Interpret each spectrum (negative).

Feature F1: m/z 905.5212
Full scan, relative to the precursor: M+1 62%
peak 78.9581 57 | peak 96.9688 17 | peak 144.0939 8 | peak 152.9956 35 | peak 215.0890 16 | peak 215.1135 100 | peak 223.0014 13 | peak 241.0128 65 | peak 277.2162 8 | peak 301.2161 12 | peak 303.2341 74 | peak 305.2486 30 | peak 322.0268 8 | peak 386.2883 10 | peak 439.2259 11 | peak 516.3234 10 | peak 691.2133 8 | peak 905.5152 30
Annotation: Fragments are those of a phosphatidylinositol. Mass fits PI 20:4_20:4, C49H79O13P, as [M-H]-. Observed at 481 s.
Peak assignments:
- 905.5152: C49H78O13P- (precursor)
- 439.2259: C23H36O6P-
- 303.2341: C20H31O2-
- 241.0128: C6H10O8P-
- 223.0014: C6H8O7P-
- 152.9956: C3H6O5P-

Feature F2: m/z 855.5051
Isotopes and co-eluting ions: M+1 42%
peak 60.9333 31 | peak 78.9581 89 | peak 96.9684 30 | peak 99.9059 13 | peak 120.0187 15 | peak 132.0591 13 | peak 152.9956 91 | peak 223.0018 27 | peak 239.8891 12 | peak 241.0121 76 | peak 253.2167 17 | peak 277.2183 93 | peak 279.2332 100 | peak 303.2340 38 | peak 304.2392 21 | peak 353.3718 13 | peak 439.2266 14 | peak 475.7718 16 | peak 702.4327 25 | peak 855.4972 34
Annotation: PI 18:2_18:3, C45H77O13P, [M-H]-; phosphatidylinositol by its class-specific fragments. Double-bond positions are not determined. Observed at 486 s.
Peak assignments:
- 855.4972: C45H76O13P- (precursor)
- 439.2266: C23H36O6P-
- 303.2340: C20H31O2-
- 279.2332: C18H31O2-
- 277.2183: C18H29O2-
- 241.0121: C6H10O8P-
- 223.0018: C6H8O7P-
- 152.9956: C3H6O5P-
- 132.0591: C9H8O-•

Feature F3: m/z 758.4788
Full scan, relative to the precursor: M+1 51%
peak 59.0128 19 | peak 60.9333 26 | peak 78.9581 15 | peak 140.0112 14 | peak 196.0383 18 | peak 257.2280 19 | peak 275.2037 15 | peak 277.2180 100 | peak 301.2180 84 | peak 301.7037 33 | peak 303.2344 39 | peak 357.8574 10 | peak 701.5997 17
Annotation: phosphatidylethanolamine; PE 18:3_20:5; C43H70NO8P; [M-H]-. Observed at 490 s.
Peak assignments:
- 303.2344: C20H31O2-
- 301.2180: C20H29O2-
- 277.2180: C18H29O2-
- 275.2037: C18H27O2-
- 257.2280: C19H29-
- 196.0383: C5H11NO5P-
- 140.0112: C6H4O4-•

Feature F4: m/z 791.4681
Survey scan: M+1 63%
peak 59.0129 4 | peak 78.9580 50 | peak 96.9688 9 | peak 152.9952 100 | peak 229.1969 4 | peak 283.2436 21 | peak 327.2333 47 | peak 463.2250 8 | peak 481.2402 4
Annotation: phosphatidic acid; PA 22:6_22:6; C47H69O8P; [M-H]-. Double-bond positions are not determined. Observed at 492 s.
Peak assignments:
- 481.2402: C32H33O4-
- 283.2436: C21H31-

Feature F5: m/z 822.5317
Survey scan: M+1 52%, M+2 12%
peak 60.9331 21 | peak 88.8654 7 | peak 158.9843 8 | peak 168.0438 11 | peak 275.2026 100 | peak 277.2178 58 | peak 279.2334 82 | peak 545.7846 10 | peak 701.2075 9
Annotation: Ion C45H77NO10P-, likely [M+HCOO]- of C44H76NO8P; structure open. Class: Glycerophospholipids. Estimated probability 0.91. Observed at 494 s.
Peak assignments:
- 279.2334: C18H31O2-
- 277.2178: C18H29O2-
- 275.2026: C18H27O2-
- 168.0438: C4H11NO4P-

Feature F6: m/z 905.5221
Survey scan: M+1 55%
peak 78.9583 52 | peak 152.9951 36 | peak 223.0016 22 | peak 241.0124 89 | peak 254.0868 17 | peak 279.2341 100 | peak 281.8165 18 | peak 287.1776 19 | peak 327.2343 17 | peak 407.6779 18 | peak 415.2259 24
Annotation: [M-H]- of PI 18:2_22:6, C49H79O13P (rule-based lipid annotation). Observed at 502 s.
Peak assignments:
- 415.2259: C21H36O6P-
- 327.2343: C22H31O2-
- 279.2341: C18H31O2-
- 241.0124: C6H10O8P-
- 223.0016: C6H8O7P-

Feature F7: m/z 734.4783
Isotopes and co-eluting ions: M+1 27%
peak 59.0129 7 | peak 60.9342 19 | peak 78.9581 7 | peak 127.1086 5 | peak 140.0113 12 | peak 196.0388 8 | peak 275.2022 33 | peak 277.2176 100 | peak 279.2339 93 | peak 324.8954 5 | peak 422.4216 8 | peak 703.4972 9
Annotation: Level 3: PE 36:6 | C41H70NO8P | [M-H]-. Observed at 503 s.
Peak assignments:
- 279.2339: C18H31O2-
- 277.2176: C18H29O2-
- 275.2022: C18H27O2-
- 196.0388: C5H11NO5P-
- 140.0113: C6H4O4-•

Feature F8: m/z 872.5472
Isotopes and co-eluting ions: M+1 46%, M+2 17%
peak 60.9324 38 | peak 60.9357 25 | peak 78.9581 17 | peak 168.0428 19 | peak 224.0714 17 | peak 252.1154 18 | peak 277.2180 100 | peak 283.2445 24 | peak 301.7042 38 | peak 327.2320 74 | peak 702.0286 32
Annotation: Ion C49H79NO10P-, likely [M+HCOO]- of C48H78NO8P; structure open. Class: Glycerophospholipids. Estimated probability 0.92. Observed at 504 s.
Peak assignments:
- 327.2320: C15H36O5P-
- 283.2445: C21H31-
- 277.2180: C18H29O2-
- 168.0428: C8H8O4-•

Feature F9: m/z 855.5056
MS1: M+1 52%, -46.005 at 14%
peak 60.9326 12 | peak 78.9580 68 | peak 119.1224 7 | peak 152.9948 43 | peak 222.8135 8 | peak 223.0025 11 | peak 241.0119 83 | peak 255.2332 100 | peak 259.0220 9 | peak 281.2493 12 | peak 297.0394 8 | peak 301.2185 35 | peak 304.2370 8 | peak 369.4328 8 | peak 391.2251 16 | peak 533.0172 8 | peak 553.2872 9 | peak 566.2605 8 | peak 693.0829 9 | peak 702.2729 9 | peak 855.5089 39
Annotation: [M-H]- of PI 16:0_20:5, C45H77O13P (rule-based lipid annotation). Double-bond positions are not determined. Observed at 510 s.
Peak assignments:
- 855.5089: C45H76O13P- (precursor)
- 301.2185: C20H29O2-
- 297.0394: C9H14O9P-
- 281.2493: C18H33O2-
- 255.2332: C16H31O2-
- 223.0025: C6H8O7P-

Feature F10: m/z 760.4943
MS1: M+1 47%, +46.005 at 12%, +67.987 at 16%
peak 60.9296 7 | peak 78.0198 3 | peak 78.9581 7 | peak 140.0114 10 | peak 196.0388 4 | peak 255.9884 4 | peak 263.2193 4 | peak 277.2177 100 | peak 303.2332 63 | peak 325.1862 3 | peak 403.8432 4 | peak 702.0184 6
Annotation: Lipid: PE 18:3_20:4 (C43H72NO8P, [M-H]-). Observed at 510 s.
Peak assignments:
- 303.2332: C20H31O2-
- 277.2177: C18H29O2-
- 196.0388: C5H11NO5P-
- 140.0114: C6H4O4-•

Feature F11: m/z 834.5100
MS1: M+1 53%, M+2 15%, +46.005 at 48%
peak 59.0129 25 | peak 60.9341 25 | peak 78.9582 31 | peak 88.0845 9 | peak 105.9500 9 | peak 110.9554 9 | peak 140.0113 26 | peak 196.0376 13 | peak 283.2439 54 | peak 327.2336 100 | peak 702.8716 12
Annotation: [M-H]- of PE 22:6_22:6, C49H74NO8P (rule-based lipid annotation). Double-bond positions are not determined. Observed at 512 s.
Peak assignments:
- 327.2336: C22H31O2-
- 283.2439: C21H31-
- 196.0376: C9H8O5-•
- 140.0113: C6H4O4-•

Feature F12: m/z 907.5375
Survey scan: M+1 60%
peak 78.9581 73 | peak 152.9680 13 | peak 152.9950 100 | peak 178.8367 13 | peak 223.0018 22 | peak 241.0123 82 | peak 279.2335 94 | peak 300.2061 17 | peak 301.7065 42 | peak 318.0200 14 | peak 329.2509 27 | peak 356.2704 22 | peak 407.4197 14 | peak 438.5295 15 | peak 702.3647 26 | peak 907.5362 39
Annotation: Level 3: PI 18:2_22:5 | C49H81O13P | [M-H]-. Observed at 512 s.
Peak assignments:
- 907.5362: C49H80O13P- (precursor)
- 329.2509: C22H33O2-
- 279.2335: C18H31O2-
- 241.0123: C6H10O8P-
- 223.0018: C6H8O7P-
- 152.9680: C2HO8-

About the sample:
Organism or sample type: Danio rerio
Mass spectrometer: Thermo Q Exactive HF-X Orbitrap
Study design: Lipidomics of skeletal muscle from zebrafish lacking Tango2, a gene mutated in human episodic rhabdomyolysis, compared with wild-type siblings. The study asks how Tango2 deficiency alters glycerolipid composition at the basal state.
Time: 4 weeks
Genotype: tango2 mutant
Material: muscle
Method: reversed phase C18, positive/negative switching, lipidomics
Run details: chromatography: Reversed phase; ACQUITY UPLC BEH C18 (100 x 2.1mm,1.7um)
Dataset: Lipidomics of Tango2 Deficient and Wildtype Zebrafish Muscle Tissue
